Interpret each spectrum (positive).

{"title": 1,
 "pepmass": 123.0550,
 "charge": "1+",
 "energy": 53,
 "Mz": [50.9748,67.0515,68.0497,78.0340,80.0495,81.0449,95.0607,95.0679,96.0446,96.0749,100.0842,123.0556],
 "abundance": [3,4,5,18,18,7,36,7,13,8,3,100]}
Composition C6H7N2O+; not identified further. (p = 1.00). It comes off at 444 s.
Assigned peaks: 123.0556 C6H7N2O+ precursor | 96.0446 C5H6NO+ (HCN lost) | 95.0607 C5H7N2+ (CO lost) | 81.0449 C4H5N2+ (C2H2O lost) | 80.0495 C5H6N+ (HNCO lost) | 78.0340 C5H4N+ (CH3NO lost) | 68.0497 C4H6N+ (C2HNO lost)

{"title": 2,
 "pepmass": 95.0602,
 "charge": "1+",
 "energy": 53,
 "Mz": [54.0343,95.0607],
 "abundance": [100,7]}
Composition C5H7N2+; not identified further. (p = 0.97). It comes off at 447 s.
Assigned peaks: 95.0607 C5H7N2+ precursor | 54.0343 C3H4N+ (C2H3N lost)

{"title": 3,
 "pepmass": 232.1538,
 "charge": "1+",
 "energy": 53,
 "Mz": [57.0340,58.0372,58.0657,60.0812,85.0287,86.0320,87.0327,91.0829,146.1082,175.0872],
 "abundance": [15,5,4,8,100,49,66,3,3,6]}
Composition C11H22NO4+; not identified further. Likely class: Fatty Acyls. (p = 1.00). It comes off at 447 s.
Assigned peaks: 85.0287 C4H5O2+ (C7H17NO2 lost) | 60.0812 C3H10N+ (C8H12O4 lost) | 57.0340 C3H5O+ (C8H17NO3 lost)

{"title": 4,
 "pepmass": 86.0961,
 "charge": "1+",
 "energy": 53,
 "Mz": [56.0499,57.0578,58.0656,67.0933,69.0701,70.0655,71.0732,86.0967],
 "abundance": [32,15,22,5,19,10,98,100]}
Composition C5H12N+; not identified further. (p = 1.00). It comes off at 450 s.
Assigned peaks: 86.0967 C5H12N+ precursor | 70.0655 C4H8N+ (CH4 lost) | 69.0701 C5H9+ (NH3 lost) | 58.0656 C3H8N+ (C2H4 lost) | 56.0499 C3H6N+ (C2H6 lost)

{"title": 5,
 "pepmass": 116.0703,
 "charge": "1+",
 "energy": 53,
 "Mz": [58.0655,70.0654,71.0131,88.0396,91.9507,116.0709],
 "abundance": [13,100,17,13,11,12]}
C5H10NO2+; most likely C5H9NO2 as [M+H]+. No structure assigned. (p = 0.87). It comes off at 451 s.
Assigned peaks: 116.0709 C5H10NO2+ precursor | 88.0396 C3H6NO2+ (C2H4 lost) | 71.0131 C3H3O2+ (C2H7N lost) | 70.0654 C4H8N+ (CH2O2 lost) | 58.0655 C3H8N+ (C2H2O2 lost)
Chance of each structure for C5H9NO2 [M+H]+: Proline, O=C(O)C1CCCN1 0.40 | other 0.60

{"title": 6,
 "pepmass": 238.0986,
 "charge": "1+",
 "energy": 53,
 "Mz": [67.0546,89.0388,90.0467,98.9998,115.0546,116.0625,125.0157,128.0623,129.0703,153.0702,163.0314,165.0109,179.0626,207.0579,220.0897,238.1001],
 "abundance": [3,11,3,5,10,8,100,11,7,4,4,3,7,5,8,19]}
Ketamine, C13H16ClNO, [M+H]+, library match (level 2). SMILES CNC1(c2ccccc2Cl)CCCCC1=O. It comes off at 457 s.
Assigned peaks: 238.1001 C13H17ClNO+ precursor | 165.0109 C9H6ClO+ (C4H11N lost) | 163.0314 C10H8Cl+ (C3H9NO lost) | 129.0703 C10H9+ (C3H8ClNO lost) | 128.0623 C10H8+• | 125.0157 C7H6Cl+ chlorobenzyl | 115.0546 C9H7+ (C4H10ClNO lost) | 98.9998 C5H4Cl+ (C8H13NO lost) | 89.0388 C7H5+ (C6H12ClNO lost) | 67.0546 C5H7+ (C8H10ClNO lost)

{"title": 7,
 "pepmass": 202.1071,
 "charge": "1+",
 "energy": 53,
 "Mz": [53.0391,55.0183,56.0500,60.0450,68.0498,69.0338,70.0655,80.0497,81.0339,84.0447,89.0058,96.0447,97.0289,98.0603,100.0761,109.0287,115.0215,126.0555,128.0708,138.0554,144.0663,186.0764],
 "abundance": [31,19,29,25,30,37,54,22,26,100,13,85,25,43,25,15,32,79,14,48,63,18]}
Composition C9H16NO4+; not identified further. (p = 0.99). It comes off at 463 s.
Assigned peaks: 186.0764 C8H12NO4+ (CH4 lost) | 144.0663 C6H10NO3+ (C3H6O lost) | 138.0554 C7H8NO2+ (C2H8O2 lost) | 128.0708 C6H10NO2+ (C3H6O2 lost) | 126.0555 C6H8NO2+ (C3H8O2 lost) | 109.0287 C6H5O2+ (C3H11NO2 lost) | 100.0761 C5H10NO+ (C4H6O3 lost) | 98.0603 C5H8NO+ (C4H8O3 lost) | 97.0289 C5H5O2+ (C4H11NO2 lost) | 96.0447 C5H6NO+ (C4H10O3 lost) | 84.0447 C4H6NO+ (C5H10O3 lost) | 81.0339 C5H5O+ (C4H11NO3 lost) | 80.0497 C5H6N+ (C4H10O4 lost) | 70.0655 C4H8N+ (C5H8O4 lost) | 69.0338 C4H5O+ (C5H11NO3 lost) | 68.0498 C4H6N+ (C5H10O4 lost) | 60.0450 C2H6NO+ (C7H10O3 lost) | 56.0500 C3H6N+ (C6H10O4 lost) | 55.0183 C3H3O+ (C6H13NO3 lost) | 53.0391 C4H5+ (C5H11NO4 lost)

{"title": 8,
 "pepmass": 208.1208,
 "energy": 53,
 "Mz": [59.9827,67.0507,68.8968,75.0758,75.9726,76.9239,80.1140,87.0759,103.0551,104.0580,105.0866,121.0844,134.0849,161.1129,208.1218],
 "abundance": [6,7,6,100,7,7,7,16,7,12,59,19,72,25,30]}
No annotation. It comes off at 464 s.

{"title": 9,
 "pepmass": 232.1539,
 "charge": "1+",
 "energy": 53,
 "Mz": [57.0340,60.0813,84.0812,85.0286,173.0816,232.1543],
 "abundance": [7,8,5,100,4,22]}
[M]+ of CAR 4:0, C11H22NO4; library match, given at the level the spectrum supports. (acylcarnitine). It comes off at 467 s.
Assigned peaks: 232.1543 C11H22NO4+ precursor | 173.0816 C8H13O4+ (C3H9N lost) | 85.0286 C4H5O2+ (C7H17NO2 lost) | 84.0812 C5H10N+ (C6H12O4 lost) | 60.0813 C3H10N+ (C8H12O4 lost) | 57.0340 C3H5O+ (C8H17NO3 lost)

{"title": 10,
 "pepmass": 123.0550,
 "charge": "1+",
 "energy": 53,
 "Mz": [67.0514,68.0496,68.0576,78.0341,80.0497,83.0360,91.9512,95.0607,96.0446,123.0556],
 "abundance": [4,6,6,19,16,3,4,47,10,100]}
C6H7N2O+; most likely C6H6N2O as [M+H]+. No structure assigned. (p = 0.98). It comes off at 467 s.
Assigned peaks: 123.0556 C6H7N2O+ precursor | 96.0446 C5H6NO+ (HCN lost) | 95.0607 C5H7N2+ (CO lost) | 80.0497 C5H6N+ (HNCO lost) | 78.0341 C5H4N+ (CH3NO lost) | 68.0496 C4H6N+ (C2HNO lost)
Chance of each structure for C6H6N2O [M+H]+: Nicotinamide, NC(=O)c1cccnc1 0.07 | 2-amino-4-iminocyclohexa-2,5-dien-1-one, N=C1C=CC(=O)C(N)=C1 0.06 | Isonicotinamide, NC(=O)c1ccncc1 0.06 | 4,5-dihydro-1H-pyrrolo[3,4-b]pyrrol-6-one, O=C1NCc2cc[nH]c21 0.03 | other 0.78

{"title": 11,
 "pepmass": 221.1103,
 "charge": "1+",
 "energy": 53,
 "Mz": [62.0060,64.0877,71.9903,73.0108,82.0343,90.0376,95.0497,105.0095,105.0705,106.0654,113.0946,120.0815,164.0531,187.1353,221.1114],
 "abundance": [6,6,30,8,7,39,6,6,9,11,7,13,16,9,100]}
[M+H]+ of C12H16N2S: Xylazine, Cc1cccc(C)c1NC1=NCCCS1, or an isomer much like it. Likely class: Benzene and substituted derivatives. (p = 0.95). It comes off at 467 s.
Assigned peaks: 221.1114 C12H17N2S+ precursor | 164.0531 C9H10NS+ (C3H7N lost) | 120.0815 C8H10N+ (C4H7NS lost) | 106.0654 C7H8N+ (C5H9NS lost) | 105.0705 C8H9+ (C4H8N2S lost) | 90.0376 C3H8NS+ (C9H9N lost) | 73.0108 C3H5S+ (C9H12N2 lost) | 71.9903 C2H2NS+ (C10H15N lost) | 62.0060 CH4NS+ (C11H13N lost)
Chance of each structure for C12H16N2S [M+H]+: Xylazine, Cc1cccc(C)c1NC1=NCCCS1 0.47 | other 0.53

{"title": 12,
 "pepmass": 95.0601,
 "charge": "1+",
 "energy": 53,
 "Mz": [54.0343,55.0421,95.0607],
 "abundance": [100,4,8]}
Composition C5H7N2+; not identified further. (p = 1.00). It comes off at 470 s.
Assigned peaks: 95.0607 C5H7N2+ precursor | 54.0343 C3H4N+ (C2H3N lost)

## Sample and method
Species: Rattus norvegicus
MS platform: Thermo Q Exactive Orbitrap
Study design: Untargeted serum metabolomics of rats tested the effect of chronic social isolation, a depression model, and of chronic fluoxetine treatment. Group-housed control and isolated rats received fluoxetine or saline vehicle for 3 weeks.
Treatment: vehicle (saline)
Material: serum
Time: 3 weeks treatment
Health: control (group housed)
Sample metadata: group: Control
Project: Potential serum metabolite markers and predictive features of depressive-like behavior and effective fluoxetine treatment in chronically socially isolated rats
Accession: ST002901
